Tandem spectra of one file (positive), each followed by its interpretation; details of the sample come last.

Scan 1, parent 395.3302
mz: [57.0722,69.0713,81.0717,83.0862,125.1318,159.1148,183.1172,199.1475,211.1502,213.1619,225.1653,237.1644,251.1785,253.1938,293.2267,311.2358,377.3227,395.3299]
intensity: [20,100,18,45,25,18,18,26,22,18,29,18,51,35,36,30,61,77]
ann: [null,"C5H9+",null,"C6H11+","C9H17+",null,"C14H15+","C15H19+ loss of C13H24O","C16H19+ loss of C12H24O",null,"C17H21+ loss of C11H22O","C18H21+ loss of C10H22O","C19H23+ loss of C9H20O","C19H25+ loss of C9H18O","C22H29+ loss of C6H14O","C22H31O+ loss of C6H12","C28H41+ loss of H2O","precursor"]
Result: The ion is C28H43O+. Estimated probability 1.00. RT 570 s.

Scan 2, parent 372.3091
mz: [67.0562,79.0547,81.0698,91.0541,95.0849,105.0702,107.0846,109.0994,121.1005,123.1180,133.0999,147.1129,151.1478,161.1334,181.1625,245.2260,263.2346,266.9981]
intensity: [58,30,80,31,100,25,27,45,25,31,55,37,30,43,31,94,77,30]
ann: [null,"C6H7+","C6H9+","C7H7+","C7H11+","C8H9+","C8H11+",null,"C9H13+","C9H15+",null,null,"C11H19+","C12H17+",null,"C18H29+ loss of C3H13NO4",null,null]
Result: Lipid MG 18:2 (C21H38O4, [M+NH4]+); chains and positions are not fixed. Estimated probability 0.95. RT 511 s.

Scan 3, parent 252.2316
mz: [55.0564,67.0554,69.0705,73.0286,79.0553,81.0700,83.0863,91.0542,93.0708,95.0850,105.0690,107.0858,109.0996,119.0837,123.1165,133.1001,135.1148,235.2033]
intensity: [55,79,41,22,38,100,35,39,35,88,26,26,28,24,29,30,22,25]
ann: [null,"C5H7+ loss of C11H23NO","C5H9+ loss of C11H21NO",null,"C6H7+ loss of C10H23NO","C6H9+ loss of C10H21NO","C6H11+ loss of C10H19NO","C7H7+ loss of C9H23NO","C7H9+ loss of C9H21NO","C7H11+ loss of C9H19NO","C8H9+ loss of C8H21NO","C8H11+ loss of C8H19NO",null,null,"C9H15+ loss of C7H15NO",null,null,null]
Result: The ion is C16H30NO+. Estimated probability 1.00. RT 468 s.

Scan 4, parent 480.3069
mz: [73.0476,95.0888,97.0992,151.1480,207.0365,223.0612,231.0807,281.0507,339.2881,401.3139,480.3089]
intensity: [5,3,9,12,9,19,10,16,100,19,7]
ann: [null,null,null,"C11H19+",null,null,null,null,"C21H39O3+ loss of C2H8NO4P",null,"precursor"]
Result: Fragments are those of a lysophosphatidylethanolamine. Mass fits LPE 18:1, C23H46NO7P, as [M+H]+. RT 496 s.

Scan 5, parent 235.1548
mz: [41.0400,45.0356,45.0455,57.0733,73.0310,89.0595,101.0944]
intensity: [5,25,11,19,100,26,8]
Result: No annotation. RT 580 s.

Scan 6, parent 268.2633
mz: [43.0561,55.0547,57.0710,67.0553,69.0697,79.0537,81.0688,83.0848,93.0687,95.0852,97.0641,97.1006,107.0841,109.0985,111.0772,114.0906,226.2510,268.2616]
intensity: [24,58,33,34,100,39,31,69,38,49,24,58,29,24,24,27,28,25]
ann: [null,"C4H7+","C4H9+","C5H7+","C5H9+ loss of C12H25NO","C6H7+ loss of C11H27NO","C6H9+ loss of C11H25NO","C6H11+ loss of C11H23NO",null,"C7H11+ loss of C10H23NO","C6H9O+ loss of C11H25N","C7H13+ loss of C10H21NO",null,null,null,"C6H12NO+ loss of C11H22",null,"precursor"]
Result: The ion is C17H34NO+. Estimated probability 1.00. RT 515 s.

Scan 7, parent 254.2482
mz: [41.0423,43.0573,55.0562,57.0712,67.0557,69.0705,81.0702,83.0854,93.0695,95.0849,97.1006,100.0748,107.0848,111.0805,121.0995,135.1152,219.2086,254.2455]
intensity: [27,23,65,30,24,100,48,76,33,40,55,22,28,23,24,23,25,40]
ann: [null,null,null,"C4H9+ loss of C12H23NO","C5H7+ loss of C11H25NO","C5H9+ loss of C11H23NO","C6H9+ loss of C10H23NO","C6H11+ loss of C10H21NO","C7H9+ loss of C9H23NO","C7H11+ loss of C9H21NO","C7H13+ loss of C9H19NO","C5H10NO+ loss of C11H22","C8H11+ loss of C8H21NO","C7H11O+ loss of C9H21N",null,null,null,"precursor"]
Result: The ion is C16H32NO+. Estimated probability 1.00. RT 486 s.

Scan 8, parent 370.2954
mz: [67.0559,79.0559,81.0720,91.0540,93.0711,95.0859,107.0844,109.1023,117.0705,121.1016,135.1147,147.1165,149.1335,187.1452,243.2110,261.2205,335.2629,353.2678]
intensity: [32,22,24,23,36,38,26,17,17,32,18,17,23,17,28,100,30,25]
ann: [null,null,null,"C7H7+","C7H9+","C7H11+",null,"C8H13+","C9H9+","C9H13+",null,"C11H15+","C11H17+",null,"C18H27+ loss of C3H13NO4","C18H29O+ loss of C3H11NO3",null,null]
Result: [M+NH4]+ of C21H36O4. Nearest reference: MG 18:3; the fit is partial. RT 484 s.

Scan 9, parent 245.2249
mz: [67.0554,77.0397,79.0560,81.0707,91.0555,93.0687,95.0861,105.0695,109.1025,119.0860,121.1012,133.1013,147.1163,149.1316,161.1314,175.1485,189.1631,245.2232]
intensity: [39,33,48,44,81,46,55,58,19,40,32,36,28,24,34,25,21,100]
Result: Not annotated. RT 503 s.

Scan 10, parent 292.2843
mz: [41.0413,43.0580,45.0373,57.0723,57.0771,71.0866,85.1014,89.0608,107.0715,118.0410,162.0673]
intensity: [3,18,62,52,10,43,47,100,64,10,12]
ann: [null,null,null,null,null,"C5H11+","C6H13+",null,"C4H11O3+ loss of C12H27N",null,null]
Result: Ion C16H38NO3+, likely [M+NH4]+ of C16H34O3; structure open. Estimated probability 0.99. RT 494 s.
Ranked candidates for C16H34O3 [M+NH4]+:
  2-(2-dodecoxyethoxy)ethanol, CCCCCCCCCCCCOCCOCCO: 0.41
  none of these: 0.59

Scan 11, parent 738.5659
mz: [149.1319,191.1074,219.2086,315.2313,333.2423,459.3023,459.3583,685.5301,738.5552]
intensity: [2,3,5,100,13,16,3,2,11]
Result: No annotation. RT 500 s.

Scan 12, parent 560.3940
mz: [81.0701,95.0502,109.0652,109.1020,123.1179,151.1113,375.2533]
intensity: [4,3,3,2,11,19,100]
ann: [null,null,null,null,"C9H15+","C10H15O+","C23H35O4+ loss of C10H19NO2"]
Result: triacylglycerol; TG 30:6; C33H50O6; [M+NH4]+. RT 577 s.

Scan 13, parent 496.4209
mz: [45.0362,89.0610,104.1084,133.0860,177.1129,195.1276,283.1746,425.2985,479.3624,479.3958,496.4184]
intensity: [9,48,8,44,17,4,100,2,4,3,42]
ann: [null,null,null,null,null,null,"C12H27O7+",null,null,null,"precursor"]
Result: Ion C26H58NO7+, likely [M+NH4]+ of C26H54O7; structure open. Estimated probability 0.90. RT 519 s.
Ranked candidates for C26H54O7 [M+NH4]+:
  3,6,9,12,15,18-Hexaoxadotriacontan-1-ol, CCCCCCCCCCCCCCOCCOCCOCCOCCOCCOCCO: 0.30
  CCCCCCCCCCCCC(C)OCCOCCOCCOCCOCCOCCO (in silico): 0.07
  none of these: 0.63

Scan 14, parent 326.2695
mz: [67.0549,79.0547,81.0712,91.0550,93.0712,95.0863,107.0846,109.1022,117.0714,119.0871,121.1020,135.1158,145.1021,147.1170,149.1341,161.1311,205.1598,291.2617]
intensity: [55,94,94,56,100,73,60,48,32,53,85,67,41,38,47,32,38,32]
ann: ["C5H7+","C6H7+","C6H9+","C7H7+","C7H9+","C7H11+","C8H11+","C8H13+","C9H9+","C9H11+","C9H13+",null,"C11H13+ loss of C8H23NO3","C11H15+ loss of C8H21NO3","C11H17+ loss of C8H19NO3",null,null,null]
Result: The ion is C19H36NO3+. Estimated probability 1.00. RT 470 s.

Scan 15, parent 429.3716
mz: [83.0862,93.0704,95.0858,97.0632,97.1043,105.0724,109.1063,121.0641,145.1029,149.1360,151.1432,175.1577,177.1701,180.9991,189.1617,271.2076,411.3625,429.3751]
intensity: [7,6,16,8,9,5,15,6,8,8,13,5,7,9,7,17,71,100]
ann: ["C6H11+","C7H9+","C7H11+",null,null,null,null,"C8H9O+",null,null,null,null,null,null,null,"C19H27O+ loss of C10H22O","C29H47O+ loss of H2O","precursor"]
Result: The ion is C29H49O2+. Estimated probability 0.99. RT 575 s.

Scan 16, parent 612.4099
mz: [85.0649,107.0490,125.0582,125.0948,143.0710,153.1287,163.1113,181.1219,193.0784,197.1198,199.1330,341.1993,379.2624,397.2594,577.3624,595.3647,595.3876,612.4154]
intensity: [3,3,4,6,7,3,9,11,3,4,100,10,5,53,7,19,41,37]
ann: [null,null,null,null,"C7H11O3+",null,"C11H15O+","C11H17O2+",null,null,"C11H19O3+","C18H29O6+",null,"C22H37O6+",null,null,"C33H55O9+ loss of NH3","precursor"]
Result: Ion C33H58NO9+, likely [M+NH4]+ of C33H54O9; structure open. Estimated probability 0.95. RT 493 s.
Ranked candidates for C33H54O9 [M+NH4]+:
  CCC1CC2CCC(O2)C(C)C(=O)OC(CC)CC2CCC(O2)C(C)C(=O)OC(CC)CC2CCC(O2)C(C)C(=O)O1 (in silico): 0.15
  none of these: 0.85

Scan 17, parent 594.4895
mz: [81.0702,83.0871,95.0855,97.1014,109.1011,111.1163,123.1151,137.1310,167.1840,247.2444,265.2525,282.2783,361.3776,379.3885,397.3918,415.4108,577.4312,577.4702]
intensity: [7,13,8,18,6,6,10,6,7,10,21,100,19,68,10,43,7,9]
ann: ["C6H9+",null,"C7H11+","C7H13+","C8H13+","C8H15+",null,null,null,"C18H31+","C18H33O+","C18H36NO+",null,null,null,null,null,"C32H65O8+ loss of NH3"]
Result: The ion is C32H68NO8+. Estimated probability 0.98. RT 534 s.

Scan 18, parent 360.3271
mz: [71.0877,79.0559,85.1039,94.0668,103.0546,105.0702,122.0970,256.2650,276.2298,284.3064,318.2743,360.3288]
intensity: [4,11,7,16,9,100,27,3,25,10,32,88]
ann: [null,null,null,null,"C8H7+","C8H9+","C8H12N+",null,null,null,null,"precursor"]
Result: Ion C24H42NO+, likely [M+H]+ of C24H41NO; structure open. Class: Benzene and substituted derivatives. Estimated probability 0.98. RT 563 s.

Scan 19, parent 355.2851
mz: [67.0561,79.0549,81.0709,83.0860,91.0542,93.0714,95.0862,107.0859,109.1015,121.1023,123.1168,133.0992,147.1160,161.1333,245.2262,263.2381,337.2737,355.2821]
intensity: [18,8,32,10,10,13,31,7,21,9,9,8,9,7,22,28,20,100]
ann: [null,"C6H7+","C6H9+","C6H11+","C7H7+",null,"C7H11+","C8H11+","C8H13+","C9H13+","C9H15+",null,"C11H15+","C12H17+ loss of C9H22O4","C18H29+ loss of C3H10O4","C18H31O+ loss of C3H8O3","C21H37O3+ loss of H2O","precursor"]
Result: The ion is C21H39O4+. Estimated probability 1.00. RT 506 s.

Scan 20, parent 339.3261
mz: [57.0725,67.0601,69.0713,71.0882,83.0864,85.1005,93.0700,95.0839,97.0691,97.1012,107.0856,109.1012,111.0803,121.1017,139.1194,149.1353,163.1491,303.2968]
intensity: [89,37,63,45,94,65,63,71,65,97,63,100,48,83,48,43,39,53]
ann: [null,null,"C5H9+",null,"C6H11+","C6H13+","C7H9+",null,null,"C7H13+","C8H11+","C8H13+","C7H11O+","C9H13+",null,null,"C12H19+ loss of C10H24O2",null]
Result: The ion is C22H43O2+. Estimated probability 1.00. RT 543 s.

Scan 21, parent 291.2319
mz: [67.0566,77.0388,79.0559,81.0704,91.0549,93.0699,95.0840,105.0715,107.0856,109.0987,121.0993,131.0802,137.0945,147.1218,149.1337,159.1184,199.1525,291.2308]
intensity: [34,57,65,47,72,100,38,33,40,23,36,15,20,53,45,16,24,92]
ann: [null,"C6H5+",null,"C6H9+","C7H7+","C7H9+ loss of C12H22O2",null,null,"C8H11+ loss of C11H20O2",null,null,null,null,null,"C11H17+ loss of C8H14O2","C12H15+ loss of C7H16O2",null,"precursor"]
Result: The ion is C19H31O2+. Estimated probability 1.00. RT 470 s.
Ranked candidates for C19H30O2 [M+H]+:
  androst-5-en-3beta,17beta-diol, CC12CCC(O)CC1=CCC1C2CCC2(C)C(O)CCC12: 0.22
  none of these: 0.78

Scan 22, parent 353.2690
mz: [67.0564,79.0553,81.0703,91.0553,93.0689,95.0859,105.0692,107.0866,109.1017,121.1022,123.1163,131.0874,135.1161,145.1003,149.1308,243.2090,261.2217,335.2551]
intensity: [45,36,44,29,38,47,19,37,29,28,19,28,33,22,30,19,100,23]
ann: [null,"C6H7+","C6H9+","C7H7+","C7H9+","C7H11+","C8H9+","C8H11+","C8H13+","C9H13+","C9H15+",null,"C10H15+",null,null,null,"C18H29O+ loss of C3H8O3",null]
Result: The ion is C21H37O4+. Estimated probability 1.00. RT 479 s.

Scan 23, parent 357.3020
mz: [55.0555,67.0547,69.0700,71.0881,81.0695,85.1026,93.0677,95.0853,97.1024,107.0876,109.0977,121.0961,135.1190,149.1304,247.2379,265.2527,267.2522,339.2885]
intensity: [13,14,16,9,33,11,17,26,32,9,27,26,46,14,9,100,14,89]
ann: ["C4H7+","C5H7+","C5H9+",null,"C6H9+","C6H13+",null,"C7H11+","C7H13+",null,null,null,null,null,null,"C18H33O+ loss of C3H8O3",null,"C21H39O3+ loss of H2O"]
Result: Lipid MG 18:1 (C21H40O4, [M+H]+); chains and positions are not fixed. Estimated probability 0.95. RT 538 s.

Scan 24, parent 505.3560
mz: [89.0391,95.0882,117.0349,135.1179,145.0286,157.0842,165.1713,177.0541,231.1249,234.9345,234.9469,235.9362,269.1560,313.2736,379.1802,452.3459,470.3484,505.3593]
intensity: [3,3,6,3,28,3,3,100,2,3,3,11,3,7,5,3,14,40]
ann: [null,null,"C8H5O+",null,"C9H5O2+",null,null,"C10H9O3+",null,null,null,null,null,"C19H37O3+ loss of C11H12O3",null,null,null,"precursor"]
Result: Ion C30H49O6+, likely [M+H]+ of C30H48O6; structure open. Estimated probability 0.93. RT 543 s.
Ranked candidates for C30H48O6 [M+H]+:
  COc1cc(C=CC(=O)OCCCCCCCCCCCCCCCCCCCC(=O)O)ccc1O (in silico): 0.14
  none of these: 0.86

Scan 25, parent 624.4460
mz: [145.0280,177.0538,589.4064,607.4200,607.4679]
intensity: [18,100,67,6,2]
ann: ["C9H5O2+","C10H9O3+",null,"C35H59O8+ loss of NH3",null]
Result: Ion C35H62NO8+, likely [M+NH4]+ of C35H58O8; structure open. Class: Cinnamic acids and derivatives. Estimated probability 0.99. RT 551 s.
Ranked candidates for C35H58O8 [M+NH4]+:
  COc1cc(C=CC(=O)OCC(O)COC(=O)CCCCCCCCCCCCCCCCCCCCCO)ccc1O (in silico): 0.11
  COc1cc(C=CC(=O)OCCCCCCCCCCCCCCCCCCCCCC(=O)OCC(O)CO)ccc1O (in silico): 0.05
  none of these: 0.84

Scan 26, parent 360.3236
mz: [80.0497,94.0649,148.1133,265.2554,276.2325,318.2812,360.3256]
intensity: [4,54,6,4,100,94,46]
ann: ["C5H6N+","C6H8N+","C10H14N+","C18H33O+ loss of C6H9N","C18H30NO+ loss of C6H12","C21H36NO+ loss of C3H6","precursor"]
Result: Ion C24H42NO+, likely [M+H]+ of C24H41NO; structure open. Class: Benzene and substituted derivatives. Estimated probability 0.99. RT 539 s.
Ranked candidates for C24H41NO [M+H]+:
  CCCCCCCCCCCC(=O)Nc1c(C(C)C)cccc1C(C)C (in silico): 0.17
  none of these: 0.83

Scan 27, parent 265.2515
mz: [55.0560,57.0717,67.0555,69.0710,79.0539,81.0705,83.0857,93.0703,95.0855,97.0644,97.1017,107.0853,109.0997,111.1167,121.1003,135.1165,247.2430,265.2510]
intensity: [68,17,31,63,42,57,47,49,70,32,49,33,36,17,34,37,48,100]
ann: [null,null,"C5H7+ loss of C13H26O","C5H9+ loss of C13H24O","C6H7+ loss of C12H26O","C6H9+ loss of C12H24O","C6H11+ loss of C12H22O","C7H9+ loss of C11H24O","C7H11+ loss of C11H22O","C6H9O+ loss of C12H24","C7H13+ loss of C11H20O","C8H11+ loss of C10H22O",null,"C8H15+ loss of C10H18O","C9H13+ loss of C9H20O","C10H15+ loss of C8H18O","C18H31+ loss of H2O","precursor"]
Result: Ion C18H33O+, likely [M+H-H2O]+ of C18H34O2; structure open. Class: Fatty Acyls. Estimated probability 0.92. RT 527 s.

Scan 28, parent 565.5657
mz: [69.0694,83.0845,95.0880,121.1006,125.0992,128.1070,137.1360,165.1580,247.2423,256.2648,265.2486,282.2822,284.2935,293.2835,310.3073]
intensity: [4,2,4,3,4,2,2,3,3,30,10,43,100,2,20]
ann: ["C5H9+",null,null,null,null,null,null,null,null,"C16H34NO+",null,"C18H36NO+","C18H38NO+",null,null]
Result: The ion is C36H73N2O2+. Estimated probability 0.97. RT 563 s.
Ranked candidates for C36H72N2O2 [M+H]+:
  CCCCCCCCCCCCCCCCCC(=O)NC(C)NC(=O)CCCCCCCCCCCCCCC (in silico): 0.15
  none of these: 0.85

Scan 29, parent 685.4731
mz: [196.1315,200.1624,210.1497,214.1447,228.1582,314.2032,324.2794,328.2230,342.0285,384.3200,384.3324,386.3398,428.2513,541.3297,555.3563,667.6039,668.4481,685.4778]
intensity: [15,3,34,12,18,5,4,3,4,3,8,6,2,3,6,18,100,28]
ann: ["C9H16N4O+•",null,"C12H20NO2+","C11H20NO3+",null,null,null,null,null,null,null,null,null,null,"C30H51O9+ loss of C5H14N4",null,"C35H62N3O9+ loss of NH3","precursor"]
Result: Ion C35H65N4O9+, likely [M+NH4]+ of C35H61N3O9; structure open. Class: Peptidomimetics. Estimated probability 0.85. RT 469 s.
Ranked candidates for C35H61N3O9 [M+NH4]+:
  CCC(C)C1C(=O)OC(C(C)C)C(=O)N(C)C(CC(C)C)C(=O)OC(C(C)C)C(=O)N(C)C(C(C)C)C(=O)OC(C(C)C)C(=O)N1C: 0.06
  Enniatin A1, CCC(C)C1C(=O)OC(C(C)C)C(=O)N(C)C(C(C)CC)C(=O)OC(C(C)C)C(=O)N(C)C(C(C)C)C(=O)OC(C(C)C)C(=O)N1C: 0.06
  CCC(C)C1OC(=O)C(C(C)C)N(C)C(=O)C(C(C)C)OC(=O)C(C(C)C)N(C)C(=O)C(C(C)C)OC(=O)C(CC(C)C)N(C)C1=O: 0.04
  none of these: 0.84

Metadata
Source given for the study: unidentified soil organisms
Mass spectrometer: TripleTOF 5600
Method: positive mode, TripleTOF 5600
Material: soil
Study: Nitrogen deposition soil samples
